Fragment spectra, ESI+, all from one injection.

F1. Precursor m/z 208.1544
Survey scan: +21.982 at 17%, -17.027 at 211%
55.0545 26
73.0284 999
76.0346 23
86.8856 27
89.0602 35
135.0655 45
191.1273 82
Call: The ion is C9H22NO4+. Confidence 1.00. RT = 769 s CE 30.
Peak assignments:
- m/z 73.0284 C3H5O2+
- m/z 135.0655 C5H11O4+ loss of C4H11N
- m/z 191.1273 C9H19O4+ loss of NH3

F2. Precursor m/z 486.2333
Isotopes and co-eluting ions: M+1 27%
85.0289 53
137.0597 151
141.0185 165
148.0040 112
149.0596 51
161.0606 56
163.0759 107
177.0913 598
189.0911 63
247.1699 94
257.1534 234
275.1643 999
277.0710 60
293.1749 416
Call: Likely formula C23H32O10 ([M+NH4]+, ion C23H36NO10+). Confidence 0.96. RT = 790 s CE 30.
Peak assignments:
- m/z 85.0289 C4H5O2+
- m/z 137.0597 C8H9O2+
- m/z 141.0185 C6H5O4+
- m/z 149.0596 C9H9O2+
- m/z 161.0606 C10H9O2+
- m/z 163.0759 C10H11O2+
- m/z 177.0913 C11H13O2+
- m/z 189.0911 C12H13O2+
- m/z 247.1699 C16H23O2+
- m/z 257.1534 C17H21O2+
- m/z 275.1643 C17H23O3+
- m/z 293.1749 C17H25O4+

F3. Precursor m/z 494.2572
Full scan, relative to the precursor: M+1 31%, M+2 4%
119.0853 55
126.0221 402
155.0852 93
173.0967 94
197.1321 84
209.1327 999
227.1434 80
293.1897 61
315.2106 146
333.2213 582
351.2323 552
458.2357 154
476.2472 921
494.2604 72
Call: The ion is C26H40NO6S+. Class: Steroids and steroid derivatives. May be an in-source fragment. Confidence 0.97. RT = 783 s CE 30.
Peak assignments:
- m/z 119.0853 C9H11+
- m/z 126.0221 C2H8NO3S+
- m/z 155.0852 C12H11+
- m/z 173.0967 C12H13O+
- m/z 197.1321 C15H17+
- m/z 209.1327 C16H17+
- m/z 227.1434 C16H19O+
- m/z 293.1897 C21H25O+
- m/z 315.2106 C24H27+
- m/z 333.2213 C24H29O+
- m/z 351.2323 C24H31O2+
- m/z 458.2357 C26H36NO4S+ loss of 2 H2O
- m/z 476.2472 C26H38NO5S+ loss of H2O
- m/z 494.2604 precursor

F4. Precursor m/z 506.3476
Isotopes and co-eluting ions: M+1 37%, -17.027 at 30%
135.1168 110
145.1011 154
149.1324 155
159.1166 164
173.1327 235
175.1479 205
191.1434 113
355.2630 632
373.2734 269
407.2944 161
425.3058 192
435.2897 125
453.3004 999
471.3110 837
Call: The ion is C29H48NO6+. Confidence 1.00. RT = 792 s CE 30.
Peak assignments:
- m/z 135.1168 C10H15+
- m/z 145.1011 C11H13+
- m/z 149.1324 C11H17+
- m/z 159.1166 C12H15+
- m/z 173.1327 C13H17+
- m/z 175.1479 C13H19+
- m/z 191.1434 C13H19O+
- m/z 355.2630 C24H35O2+
- m/z 373.2734 C24H37O3+
- m/z 407.2944 C28H39O2+ loss of CH9NO4
- m/z 425.3058 C28H41O3+ loss of CH7NO3
- m/z 435.2897 C29H39O3+ loss of H9NO3
- m/z 453.3004 C29H41O4+ loss of 2 H2O + NH3
- m/z 471.3110 C29H43O5+ loss of H2O + NH3

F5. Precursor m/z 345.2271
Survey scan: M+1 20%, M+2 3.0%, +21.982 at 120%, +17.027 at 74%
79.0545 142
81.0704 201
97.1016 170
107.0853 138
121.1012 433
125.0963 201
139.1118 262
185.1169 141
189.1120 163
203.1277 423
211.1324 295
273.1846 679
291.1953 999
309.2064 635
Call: Likely formula C18H32O6 ([M+H]+, ion C18H33O6+). Confidence 0.96. RT = 782 s CE 30.
Peak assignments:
- m/z 79.0545 C6H7+
- m/z 81.0704 C6H9+
- m/z 97.1016 C7H13+
- m/z 107.0853 C8H11+
- m/z 121.1012 C9H13+
- m/z 125.0963 C8H13O+
- m/z 139.1118 C9H15O+
- m/z 185.1169 C10H17O3+
- m/z 189.1120 C9H17O4+
- m/z 203.1277 C10H19O4+
- m/z 211.1324 C12H19O3+
- m/z 273.1846 C18H25O2+ loss of H8O4
- m/z 291.1953 C18H27O3+ loss of 3 H2O
- m/z 309.2064 C18H29O4+ loss of 2 H2O
Possible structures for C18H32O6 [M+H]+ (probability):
- delta14-9-PhytoF, CCC(O)C=CC(O)C1CC(O)C(CCCCCCCC(=O)O)O1 (0.11)
- FA 18:2+4O, CCC(O)C1CC(O)C(C=CC(O)CCCCCCCC(=O)O)O1 (0.08)
- delta10-13-PhytoF, CCC1OC(C(O)C=CC(O)CCCCCCCC(=O)O)CC1O (0.06)
- delta14-10-PhytoF, CCC(O)C=CC1OC(C(O)CCCCCCCC(=O)O)CC1O (0.04)
- other (0.71)

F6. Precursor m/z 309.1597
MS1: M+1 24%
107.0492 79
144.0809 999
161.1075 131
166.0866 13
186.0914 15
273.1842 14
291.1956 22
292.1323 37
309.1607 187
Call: Ion formula probably C19H21N2O2+. Confidence 0.68. RT = 786 s CE 30.
Peak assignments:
- m/z 107.0492 C7H7O+
- m/z 144.0809 C10H10N+
- m/z 161.1075 C10H13N2+
- m/z 309.1607 precursor

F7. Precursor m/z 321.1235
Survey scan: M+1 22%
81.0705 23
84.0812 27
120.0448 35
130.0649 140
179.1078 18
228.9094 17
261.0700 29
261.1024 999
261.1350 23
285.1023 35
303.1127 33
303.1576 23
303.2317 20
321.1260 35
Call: Likely formula C19H16N2O3 ([M+H]+, ion C19H17N2O3+). Confidence 0.90. RT = 785 s CE 30.
Peak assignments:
- m/z 130.0649 C9H8N+
- m/z 261.1024 C17H13N2O+ loss of C2H4O2
- m/z 321.1260 precursor
Possible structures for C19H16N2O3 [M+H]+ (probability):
- CC(=O)CC1(O)c2cc(C)ccc2-n2c1nc1ccccc1c2=O (0.28)
- other (0.72)

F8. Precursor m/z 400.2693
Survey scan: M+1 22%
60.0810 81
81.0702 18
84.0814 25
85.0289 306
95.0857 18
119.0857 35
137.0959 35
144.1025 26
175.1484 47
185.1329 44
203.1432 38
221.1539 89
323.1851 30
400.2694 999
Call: Level 3: CAR 14:2;O2 | C21H37NO6 | [M+H]+. RT = 799 s CE 30.
Peak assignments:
- m/z 60.0810 C3H10N+
- m/z 81.0702 C6H9+
- m/z 84.0814 C5H10N+
- m/z 85.0289 C4H5O2+
- m/z 95.0857 C7H11+
- m/z 119.0857 C9H11+
- m/z 137.0959 C9H13O+
- m/z 144.1025 C7H14NO2+
- m/z 175.1484 C13H19+
- m/z 185.1329 C14H17+
- m/z 203.1432 C14H19O+
- m/z 221.1539 C14H21O2+
- m/z 323.1851 C18H27O5+ loss of C3H11NO
- m/z 400.2694 precursor

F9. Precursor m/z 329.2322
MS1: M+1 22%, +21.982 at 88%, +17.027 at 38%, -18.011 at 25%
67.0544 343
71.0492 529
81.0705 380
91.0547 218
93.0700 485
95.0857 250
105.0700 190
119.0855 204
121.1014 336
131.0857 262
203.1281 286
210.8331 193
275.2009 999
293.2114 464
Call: The ion is C18H33O5+. Confidence 1.00. RT = 775 s CE 30.
Peak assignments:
- m/z 67.0544 C5H7+
- m/z 71.0492 C4H7O+
- m/z 81.0705 C6H9+
- m/z 91.0547 C7H7+
- m/z 93.0700 C7H9+
- m/z 95.0857 C7H11+
- m/z 105.0700 C8H9+
- m/z 119.0855 C9H11+
- m/z 121.1014 C9H13+
- m/z 131.0857 C10H11+
- m/z 203.1281 C10H19O4+
- m/z 275.2009 C18H27O2+ loss of 3 H2O
- m/z 293.2114 C18H29O3+ loss of 2 H2O

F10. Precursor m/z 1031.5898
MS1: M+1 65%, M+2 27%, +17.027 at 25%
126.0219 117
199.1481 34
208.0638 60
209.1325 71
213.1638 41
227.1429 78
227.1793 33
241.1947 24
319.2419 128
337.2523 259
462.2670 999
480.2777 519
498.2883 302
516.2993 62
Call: The ion is C52H91N2O14S2+. Confidence 1.00. RT = 795 s CE 30.
Peak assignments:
- m/z 126.0219 C2H8NO3S+
- m/z 208.0638 C7H14NO4S+
- m/z 213.1638 C16H21+
- m/z 227.1429 C16H19O+
- m/z 462.2670 C26H40NO4S+
- m/z 480.2777 C26H42NO5S+
- m/z 498.2883 C26H44NO6S+
- m/z 516.2993 C26H46NO7S+

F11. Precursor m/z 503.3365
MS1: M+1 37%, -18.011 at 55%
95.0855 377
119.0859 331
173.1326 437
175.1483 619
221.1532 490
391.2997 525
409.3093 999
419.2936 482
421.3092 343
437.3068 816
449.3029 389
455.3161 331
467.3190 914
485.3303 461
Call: The ion is C30H47O6+. Confidence 0.99. RT = 791 s CE 30.
Peak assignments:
- m/z 95.0855 C7H11+
- m/z 119.0859 C9H11+
- m/z 173.1326 C13H17+
- m/z 175.1483 C13H19+
- m/z 221.1532 C14H21O2+
- m/z 391.2997 C28H39O+
- m/z 409.3093 C28H41O2+ loss of C2H6O4
- m/z 419.2936 C29H39O2+ loss of CH8O4
- m/z 421.3092 C29H41O2+ loss of CH6O4
- m/z 437.3068 C29H41O3+ loss of CH6O3
- m/z 455.3161 C29H43O4+ loss of CH4O2

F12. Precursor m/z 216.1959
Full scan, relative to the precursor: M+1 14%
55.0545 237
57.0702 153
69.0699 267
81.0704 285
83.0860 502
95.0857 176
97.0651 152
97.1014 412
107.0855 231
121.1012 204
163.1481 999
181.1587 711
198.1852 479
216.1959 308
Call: The ion is C12H26NO2+. Confidence 1.00. RT = 777 s CE 30.
Peak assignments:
- m/z 55.0545 C4H7+
- m/z 57.0702 C4H9+
- m/z 69.0699 C5H9+
- m/z 81.0704 C6H9+
- m/z 83.0860 C6H11+
- m/z 95.0857 C7H11+
- m/z 97.0651 C6H9O+
- m/z 97.1014 C7H13+
- m/z 107.0855 C8H11+
- m/z 121.1012 C9H13+ loss of C3H13NO2
- m/z 163.1481 C12H19+ loss of 2 H2O + NH3
- m/z 181.1587 C12H21O+ loss of H2O + NH3
- m/z 198.1852 C12H24NO+ loss of H2O
- m/z 216.1959 precursor

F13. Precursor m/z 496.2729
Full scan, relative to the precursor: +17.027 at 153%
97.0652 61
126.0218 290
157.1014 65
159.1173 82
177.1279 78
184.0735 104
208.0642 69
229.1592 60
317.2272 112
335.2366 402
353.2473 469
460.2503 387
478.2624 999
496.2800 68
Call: The ion is C26H42NO6S+. Confidence 1.00. RT = 795 s CE 30.
Peak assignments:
- m/z 97.0652 C6H9O+
- m/z 126.0218 C2H8NO3S+
- m/z 157.1014 C12H13+
- m/z 159.1173 C12H15+
- m/z 177.1279 C12H17O+
- m/z 184.0735 C9H12O4+•
- m/z 208.0642 C7H14NO4S+
- m/z 229.1592 C16H21O+
- m/z 317.2272 C24H29+
- m/z 335.2366 C24H31O+
- m/z 353.2473 C24H33O2+
- m/z 478.2624 C26H40NO5S+ loss of H2O

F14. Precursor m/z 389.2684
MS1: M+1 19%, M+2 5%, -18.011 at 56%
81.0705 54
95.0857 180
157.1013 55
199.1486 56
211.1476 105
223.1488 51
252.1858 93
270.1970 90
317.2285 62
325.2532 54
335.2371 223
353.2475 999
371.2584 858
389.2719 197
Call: The ion is C24H37O4+. Class: Steroids and steroid derivatives. May be an in-source fragment. Confidence 1.00. RT = 785 s CE 30.
Peak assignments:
- m/z 81.0705 C6H9+
- m/z 95.0857 C7H11+
- m/z 157.1013 C12H13+
- m/z 199.1486 C15H19+
- m/z 211.1476 C16H19+
- m/z 325.2532 C23H33O+ loss of CH2O2 + H2O
- m/z 335.2371 C24H31O+ loss of 3 H2O
- m/z 353.2475 C24H33O2+ loss of 2 H2O
- m/z 371.2584 C24H35O3+ loss of H2O
- m/z 389.2719 precursor

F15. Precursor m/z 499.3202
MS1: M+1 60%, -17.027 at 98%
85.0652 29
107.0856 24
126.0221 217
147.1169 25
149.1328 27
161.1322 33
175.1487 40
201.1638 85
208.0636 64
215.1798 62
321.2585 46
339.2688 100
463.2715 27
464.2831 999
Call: Ion formula probably C26H47N2O5S+. Confidence 0.65. RT = 771 s CE 30.
Peak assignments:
- m/z 126.0221 C2H8NO3S+
- m/z 175.1487 C13H19+
- m/z 201.1638 C15H21+
- m/z 208.0636 C7H14NO4S+
- m/z 215.1798 C16H23+
- m/z 321.2585 C24H33+
- m/z 339.2688 C24H35O+
- m/z 464.2831 C26H42NO4S+ loss of H2O + NH3
Possible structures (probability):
- CC(CCC(=O)NCCS(=O)(=O)O)C1CCC2C3CC=C4CC(O)CCC4(C)C3CCC12C as [M+NH4]+ (0.09)
- CC(CCC(=O)NCCS(=O)(=O)O)C1CCC2C3C(O)CC4CC=CCC4(C)C3CCC12C as [M+NH4]+ (in silico) (0.03)
- CC(CCC(=O)NCCS(=O)(=O)O)C1CCC2C3C(O)CC4CC(N)CCC4(C)C3CCC12C as [M+H]+ (0.03)
- other (0.85)

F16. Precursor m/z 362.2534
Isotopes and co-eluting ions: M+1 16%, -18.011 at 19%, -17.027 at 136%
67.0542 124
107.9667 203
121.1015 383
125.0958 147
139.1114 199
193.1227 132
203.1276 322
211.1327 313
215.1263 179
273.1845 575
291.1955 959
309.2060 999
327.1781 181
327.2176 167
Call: Likely formula C18H32O6 ([M+NH4]+, ion C18H36NO6+). Class: Fatty Acyls. Confidence 0.99. RT = 782 s CE 30.
Peak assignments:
- m/z 67.0542 C5H7+
- m/z 121.1015 C9H13+
- m/z 125.0958 C8H13O+
- m/z 139.1114 C9H15O+
- m/z 193.1227 C12H17O2+
- m/z 203.1276 C10H19O4+
- m/z 273.1845 C18H25O2+ loss of H11NO4
- m/z 291.1955 C18H27O3+ loss of H9NO3
- m/z 309.2060 C18H29O4+ loss of 2 H2O + NH3
- m/z 327.2176 C18H31O5+ loss of H2O + NH3

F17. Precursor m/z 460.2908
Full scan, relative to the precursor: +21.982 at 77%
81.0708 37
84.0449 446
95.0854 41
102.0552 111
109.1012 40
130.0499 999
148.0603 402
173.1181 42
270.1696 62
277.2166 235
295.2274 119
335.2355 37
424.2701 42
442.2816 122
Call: Likely formula C23H41NO8 ([M+H]+, ion C23H42NO8+). Confidence 0.92. RT = 794 s CE 30.
Peak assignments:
- m/z 84.0449 C4H6NO+
- m/z 95.0854 C7H11+
- m/z 102.0552 C4H8NO2+
- m/z 109.1012 C8H13+
- m/z 130.0499 C5H8NO3+
- m/z 148.0603 C5H10NO4+
- m/z 173.1181 C9H17O3+
- m/z 270.1696 C14H24NO4+
- m/z 277.2166 C18H29O2+
- m/z 295.2274 C18H31O3+
- m/z 424.2701 C23H38NO6+ loss of 2 H2O
- m/z 442.2816 C23H40NO7+ loss of H2O

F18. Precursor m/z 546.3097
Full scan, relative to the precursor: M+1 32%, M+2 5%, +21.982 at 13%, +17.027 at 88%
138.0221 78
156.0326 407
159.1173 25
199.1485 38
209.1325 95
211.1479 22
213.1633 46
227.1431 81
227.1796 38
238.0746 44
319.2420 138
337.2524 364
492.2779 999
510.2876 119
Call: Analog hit: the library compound | CC(CCC(=O)NC(CS(=O)(=O)O)C(=O)O)C1CCC2C3C(O)CC4CC(O)CCC4(C)C3CC(O)C12C | [M+H]+ | delta -13.9793 | +H2 -O. Likely C27H47NO8S, observed as [M+H]+. Most simply a carbonyl reduced to CH2, position undetermined. Treat the relationship as a lead only. RT = 781 s CE 30.
Peak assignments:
- m/z 156.0326 C3H10NO4S+
- m/z 159.1173 C12H15+
- m/z 199.1485 C15H19+
- m/z 209.1325 C16H17+
- m/z 211.1479 C16H19+
- m/z 213.1633 C16H21+
- m/z 227.1431 C16H19O+
- m/z 227.1796 C17H23+
- m/z 238.0746 C8H16NO5S+
- m/z 319.2420 C24H31+
- m/z 337.2524 C24H33O+
- m/z 492.2779 C27H42NO5S+ loss of 3 H2O
- m/z 510.2876 C27H44NO6S+ loss of 2 H2O

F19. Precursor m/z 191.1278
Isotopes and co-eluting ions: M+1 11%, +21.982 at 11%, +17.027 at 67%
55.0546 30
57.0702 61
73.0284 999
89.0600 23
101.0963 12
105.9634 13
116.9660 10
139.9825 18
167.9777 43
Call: Likely formula C9H18O4 ([M+H]+, ion C9H19O4+). Confidence 0.95. RT = 770 s CE 30.
Peak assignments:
- m/z 57.0702 C4H9+
- m/z 73.0284 C3H5O2+
Possible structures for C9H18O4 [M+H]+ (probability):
- 2-(2-butoxyethoxy)ethyl formate, CCCCOCCOCCOC=O (0.26)
- other (0.74)

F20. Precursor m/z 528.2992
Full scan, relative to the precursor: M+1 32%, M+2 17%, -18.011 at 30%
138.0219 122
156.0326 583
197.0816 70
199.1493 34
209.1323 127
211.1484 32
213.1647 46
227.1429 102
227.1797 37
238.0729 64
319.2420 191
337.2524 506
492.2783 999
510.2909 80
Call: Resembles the [M+H-H2O]+ spectrum of Taurocholic acid (CC(CCC(=O)NCCS(=O)(=O)O)C1CCC2C3C(O)CC4CC(O)CCC4(C)C3CC(O)C12C, m/z 498.2884); the precursor differs by +CH2O. That gives C27H46NO7S+. The link is tentative. RT = 781 s CE 30.
Peak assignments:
- m/z 156.0326 C3H10NO4S+
- m/z 209.1323 C16H17+
- m/z 211.1484 C16H19+
- m/z 213.1647 C16H21+
- m/z 227.1429 C16H19O+
- m/z 227.1797 C17H23+
- m/z 319.2420 C24H31+
- m/z 337.2524 C24H33O+
- m/z 492.2783 C27H42NO5S+ loss of 2 H2O

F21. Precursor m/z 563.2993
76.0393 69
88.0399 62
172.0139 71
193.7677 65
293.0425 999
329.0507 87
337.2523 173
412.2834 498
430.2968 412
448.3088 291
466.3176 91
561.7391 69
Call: Unassigned. RT = 770 s CE 30.

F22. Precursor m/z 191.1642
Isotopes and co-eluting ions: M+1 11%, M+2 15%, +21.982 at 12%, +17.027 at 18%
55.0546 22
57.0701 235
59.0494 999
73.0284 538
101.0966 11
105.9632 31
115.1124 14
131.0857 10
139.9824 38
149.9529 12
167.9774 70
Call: Likely formula C10H22O3 ([M+H]+, ion C10H23O3+). Class: Organooxygen compounds. Confidence 0.95. RT = 792 s CE 30.
Peak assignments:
- m/z 57.0701 C4H9+
- m/z 59.0494 C3H7O+
- m/z 73.0284 C3H5O2+
Possible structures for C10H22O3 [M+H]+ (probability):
- 1-(1-butoxypropan-2-yloxy)propan-2-ol, CCCCOCC(C)OCC(C)O (0.22)
- 2-(2-butoxypropoxy)propan-1-ol, CCCCOC(C)COC(C)CO (0.06)
- 3-(3-butoxypropoxy)propan-1-ol, CCCCOCCCOCCCO (in silico) (0.04)
- other (0.68)

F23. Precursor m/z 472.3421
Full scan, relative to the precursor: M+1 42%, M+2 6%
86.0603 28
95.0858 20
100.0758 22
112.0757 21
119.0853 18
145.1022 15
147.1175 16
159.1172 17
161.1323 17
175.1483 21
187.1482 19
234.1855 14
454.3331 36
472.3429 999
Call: The ion is C29H46NO4+. Confidence 0.98. RT = 783 s CE 30.
Peak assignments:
- m/z 86.0603 C4H8NO+
- m/z 95.0858 C7H11+
- m/z 100.0758 C5H10NO+
- m/z 112.0757 C6H10NO+
- m/z 119.0853 C9H11+
- m/z 145.1022 C11H13+
- m/z 147.1175 C11H15+
- m/z 159.1172 C12H15+
- m/z 161.1323 C12H17+
- m/z 175.1483 C13H19+
- m/z 187.1482 C14H19+
- m/z 234.1855 C15H24NO+
- m/z 454.3331 C29H44NO3+ loss of H2O
- m/z 472.3429 precursor

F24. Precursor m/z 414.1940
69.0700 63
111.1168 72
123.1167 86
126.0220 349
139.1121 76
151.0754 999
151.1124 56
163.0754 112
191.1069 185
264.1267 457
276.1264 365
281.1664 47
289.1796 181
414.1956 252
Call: Likely formula C20H31NO6S ([M+H]+, ion C20H32NO6S+). Confidence 0.97. RT = 770 s CE 30.
Peak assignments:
- m/z 69.0700 C5H9+
- m/z 111.1168 C8H15+
- m/z 123.1167 C9H15+
- m/z 126.0220 C2H8NO3S+
- m/z 139.1121 C9H15O+
- m/z 151.0754 C9H11O2+
- m/z 151.1124 C10H15O+
- m/z 163.0754 C10H11O2+
- m/z 191.1069 C12H15O2+
- m/z 264.1267 C11H22NO4S+
- m/z 276.1264 C12H22NO4S+
- m/z 289.1796 C18H25O3+
- m/z 414.1956 precursor
Possible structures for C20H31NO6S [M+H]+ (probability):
- Cc1c(O)cc2c(c1C)OC(C)(CCCC(C)C(=O)NCCS(=O)(=O)O)CC2 (in silico) (0.21)
- other (0.79)

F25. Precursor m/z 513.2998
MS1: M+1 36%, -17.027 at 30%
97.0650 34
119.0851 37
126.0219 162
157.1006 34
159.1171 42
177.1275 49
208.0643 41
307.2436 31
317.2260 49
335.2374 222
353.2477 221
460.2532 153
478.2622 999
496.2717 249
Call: Likely formula C26H41NO6S ([M+NH4]+, ion C26H45N2O6S+). Confidence 0.97. RT = 796 s CE 30.
Peak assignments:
- m/z 126.0219 C2H8NO3S+
- m/z 159.1171 C12H15+
- m/z 177.1275 C12H17O+
- m/z 208.0643 C7H14NO4S+
- m/z 460.2532 C26H38NO4S+ loss of 2 H2O + NH3
- m/z 478.2622 C26H40NO5S+ loss of H2O + NH3
- m/z 496.2717 C26H42NO6S+ loss of NH3

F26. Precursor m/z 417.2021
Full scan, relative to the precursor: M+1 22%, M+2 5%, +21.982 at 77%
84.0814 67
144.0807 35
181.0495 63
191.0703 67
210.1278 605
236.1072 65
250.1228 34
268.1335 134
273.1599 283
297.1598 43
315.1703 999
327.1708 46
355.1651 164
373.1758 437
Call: The ion is C22H29N2O6+. Confidence 0.94. RT = 778 s CE 30.
Peak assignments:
- m/z 84.0814 C5H10N+
- m/z 181.0495 C9H9O4+
- m/z 191.0703 C11H11O3+
- m/z 210.1278 C15H16N+
- m/z 236.1072 C16H14NO+
- m/z 268.1335 C17H18NO2+
- m/z 273.1599 C16H21N2O2+
- m/z 297.1598 C18H21N2O2+
- m/z 315.1703 C18H23N2O3+
- m/z 327.1708 C19H23N2O3+ loss of C3H6O3
- m/z 355.1651 C20H23N2O4+ loss of C2H6O2
- m/z 373.1758 C20H25N2O5+ loss of C2H4O

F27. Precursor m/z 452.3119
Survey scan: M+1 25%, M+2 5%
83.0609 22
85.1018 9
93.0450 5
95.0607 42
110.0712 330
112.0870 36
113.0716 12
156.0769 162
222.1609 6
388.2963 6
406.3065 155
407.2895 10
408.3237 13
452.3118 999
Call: Likely formula C24H41N3O5 ([M+H]+, ion C24H42N3O5+). Class: Carboxylic acids and derivatives. Confidence 0.91. RT = 772 s CE 30.
Peak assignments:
- m/z 83.0609 C4H7N2+
- m/z 95.0607 C5H7N2+
- m/z 110.0712 C5H8N3+
- m/z 112.0870 C5H10N3+
- m/z 156.0769 C6H10N3O2+
- m/z 406.3065 C23H40N3O3+ loss of CH2O2
- m/z 408.3237 C23H42N3O3+ loss of CO2
- m/z 452.3118 precursor
Possible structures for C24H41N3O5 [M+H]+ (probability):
- O=C(O)CCCCCCCCCCCCCCCCC(=O)NC(Cc1cnc[nH]1)C(=O)O (in silico) (0.09)
- O=C(CCCCCCCC1OC1CCCCCCCCO)NC(Cc1cnc[nH]1)C(=O)O (in silico) (0.05)
- other (0.86)

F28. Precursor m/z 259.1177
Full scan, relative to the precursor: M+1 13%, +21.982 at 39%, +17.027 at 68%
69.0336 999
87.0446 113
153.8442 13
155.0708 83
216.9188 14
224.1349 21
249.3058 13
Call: Ion formula probably C12H19O6+. Confidence 0.67. RT = 787 s CE 30.
Peak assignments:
- m/z 69.0336 C4H5O+
- m/z 87.0446 C4H7O2+
- m/z 155.0708 C8H11O3+
Possible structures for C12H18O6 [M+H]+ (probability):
- CC=CC(=O)OCC(O)C(O)COC(=O)C=CC (0.30)
- 3-[3-[(Z)-but-2-enoyl]oxybutanoyloxy]butanoic acid, CC=CC(=O)OC(C)CC(=O)OC(C)CC(=O)O (0.08)
- 4,8,12-trimethyl-1,5,9-trioxacyclododecane-2,6,10-trione, CC1CC(=O)OC(C)CC(=O)OC(C)CC(=O)O1 (0.07)
- C=C(C)C(=O)OCC(O)C(O)COC(=O)C(=C)C (0.06)
- other (0.49)

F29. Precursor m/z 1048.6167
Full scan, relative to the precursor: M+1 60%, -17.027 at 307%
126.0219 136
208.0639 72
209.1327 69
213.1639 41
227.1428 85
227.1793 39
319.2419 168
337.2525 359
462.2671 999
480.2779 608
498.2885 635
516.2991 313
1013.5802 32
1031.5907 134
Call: The ion is C52H94N3O14S2+. This ion alone may not settle the call. Confidence 0.98. RT = 795 s CE 30.
Peak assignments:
- m/z 126.0219 C2H8NO3S+
- m/z 208.0639 C7H14NO4S+
- m/z 213.1639 C16H21+
- m/z 227.1428 C16H19O+
- m/z 480.2779 C26H42NO5S+
- m/z 498.2885 C26H44NO6S+
- m/z 516.2991 C26H46NO7S+
- m/z 1031.5907 C52H91N2O14S2+ loss of NH3

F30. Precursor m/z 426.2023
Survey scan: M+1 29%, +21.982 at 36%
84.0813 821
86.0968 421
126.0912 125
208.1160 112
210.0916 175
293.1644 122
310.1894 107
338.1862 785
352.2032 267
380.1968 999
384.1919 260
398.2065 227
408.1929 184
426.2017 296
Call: The ion is C23H28N3O5+. Confidence 0.97. RT = 771 s CE 30.
Peak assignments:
- m/z 84.0813 C5H10N+
- m/z 86.0968 C5H12N+
- m/z 126.0912 C7H12NO+
- m/z 210.0916 C14H12NO+
- m/z 293.1644 C19H21N2O+
- m/z 338.1862 C20H24N3O2+ loss of C3H4O3
- m/z 380.1968 C22H26N3O3+ loss of CH2O2
- m/z 384.1919 C21H26N3O4+ loss of C2H2O
- m/z 398.2065 C22H28N3O4+ loss of CO
- m/z 408.1929 C23H26N3O4+ loss of H2O
- m/z 426.2017 precursor

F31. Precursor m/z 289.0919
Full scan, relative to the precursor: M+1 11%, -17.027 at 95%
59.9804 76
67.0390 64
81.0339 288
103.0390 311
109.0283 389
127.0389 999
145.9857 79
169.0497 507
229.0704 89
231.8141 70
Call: The ion is C12H17O8+. Confidence 1.00. RT = 775 s CE 30.
Peak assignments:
- m/z 81.0339 C5H5O+
- m/z 103.0390 C4H7O3+
- m/z 109.0283 C6H5O2+
- m/z 127.0389 C6H7O3+
- m/z 169.0497 C8H9O4+
- m/z 229.0704 C10H13O6+ loss of C2H4O2

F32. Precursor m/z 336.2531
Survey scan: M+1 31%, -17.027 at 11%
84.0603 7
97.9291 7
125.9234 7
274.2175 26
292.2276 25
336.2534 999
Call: The ion is C20H34NO3+. Confidence 0.98. RT = 766 s CE 30.
Peak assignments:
- m/z 274.2175 C18H28NO+ loss of C2H6O2
- m/z 292.2276 C18H30NO2+ loss of C2H4O
- m/z 336.2534 precursor

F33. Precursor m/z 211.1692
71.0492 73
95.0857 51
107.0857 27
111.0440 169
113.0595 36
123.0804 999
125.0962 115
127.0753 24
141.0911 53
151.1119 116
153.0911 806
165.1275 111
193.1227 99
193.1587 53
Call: The ion is C13H23O2+. Confidence 1.00. RT = 785 s CE 30.
Peak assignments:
- m/z 71.0492 C4H7O+
- m/z 95.0857 C7H11+
- m/z 111.0440 C6H7O2+
- m/z 123.0804 C8H11O+ loss of C5H12O
- m/z 125.0962 C8H13O+ loss of C5H10O
- m/z 141.0911 C8H13O2+ loss of C5H10
- m/z 151.1119 C10H15O+ loss of C3H8O
- m/z 153.0911 C9H13O2+ loss of C4H10
- m/z 165.1275 C11H17O+ loss of C2H6O
- m/z 193.1587 C13H21O+ loss of H2O

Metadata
Mass spectrometer: Thermo Q Exactive Orbitrap
Run type: pooled QC
This injection: material: Feces; chromatography: Reversed phase; Thermo Hypersil GOLD aQ (100 x 2.1mm,1.9um)
Study: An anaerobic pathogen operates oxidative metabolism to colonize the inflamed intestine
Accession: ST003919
